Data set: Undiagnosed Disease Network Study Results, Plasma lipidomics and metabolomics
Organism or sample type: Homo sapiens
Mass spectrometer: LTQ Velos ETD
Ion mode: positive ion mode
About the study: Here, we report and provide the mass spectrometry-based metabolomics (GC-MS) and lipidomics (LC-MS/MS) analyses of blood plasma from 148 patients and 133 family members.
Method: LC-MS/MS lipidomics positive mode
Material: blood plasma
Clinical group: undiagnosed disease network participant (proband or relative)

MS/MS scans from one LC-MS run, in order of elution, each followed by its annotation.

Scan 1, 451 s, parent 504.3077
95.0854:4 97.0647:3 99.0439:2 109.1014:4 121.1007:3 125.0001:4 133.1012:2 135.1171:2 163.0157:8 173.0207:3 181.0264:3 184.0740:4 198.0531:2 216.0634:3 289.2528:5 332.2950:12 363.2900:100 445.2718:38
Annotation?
Lipid: LPE 20:3 (C25H46NO7P, [M+H]+).
Peak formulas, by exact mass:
  163.0157 C5H8O4P+
  289.2528 C20H33O+
  332.2950 C22H38NO+
  363.2900 C23H39O3+
  445.2718 C23H42O6P+ (loss of C2H5NO)

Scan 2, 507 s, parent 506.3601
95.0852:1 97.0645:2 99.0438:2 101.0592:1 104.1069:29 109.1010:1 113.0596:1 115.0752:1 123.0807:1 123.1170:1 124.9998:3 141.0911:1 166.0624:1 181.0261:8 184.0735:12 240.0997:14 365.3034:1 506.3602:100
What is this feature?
[M+H]+ of LPC O-18:2, C26H52NO6P. (p = 0.91).
Peak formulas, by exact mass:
  97.0645 C6H9O+
  99.0438 C5H7O2+
  104.1069 C5H14NO+
  113.0596 C6H9O2+
  124.9998 C2H6O4P+
  181.0261 C5H10O5P+
  184.0735 C5H15NO4P+
  240.0997 C8H19NO5P+
  365.3034 C23H41O3+
  506.3602 C26H53NO6P+ precursor

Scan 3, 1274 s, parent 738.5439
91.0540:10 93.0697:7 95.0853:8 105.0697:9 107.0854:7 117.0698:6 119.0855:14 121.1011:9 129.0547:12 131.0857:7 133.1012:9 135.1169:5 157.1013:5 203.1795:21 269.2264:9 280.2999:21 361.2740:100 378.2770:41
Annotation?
Ion formula C42H77NO7P+; adduct and structure open. (p = 1.00).
Peak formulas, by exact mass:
  91.0540 C7H7+
  93.0697 C7H9+
  95.0853 C7H11+
  105.0697 C8H9+
  107.0854 C8H11+
  117.0698 C9H9+
  119.0855 C9H11+
  121.1011 C9H13+
  129.0547 C6H9O3+
  131.0857 C10H11+
  133.1012 C10H13+
  135.1169 C10H15+
  157.1013 C12H13+
  203.1795 C15H23+
  269.2264 C20H29+
  280.2999 C19H38N+
  361.2740 C23H37O3+
  378.2770 C19H41NO4P+

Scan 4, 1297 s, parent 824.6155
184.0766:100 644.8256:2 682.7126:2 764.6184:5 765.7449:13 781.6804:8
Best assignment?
C47H87NO8P+; most likely C47H86NO8P as [M+H]+. No structure assigned. (p = 1.00).
Peak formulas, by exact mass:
  184.0766 C12H10NO+
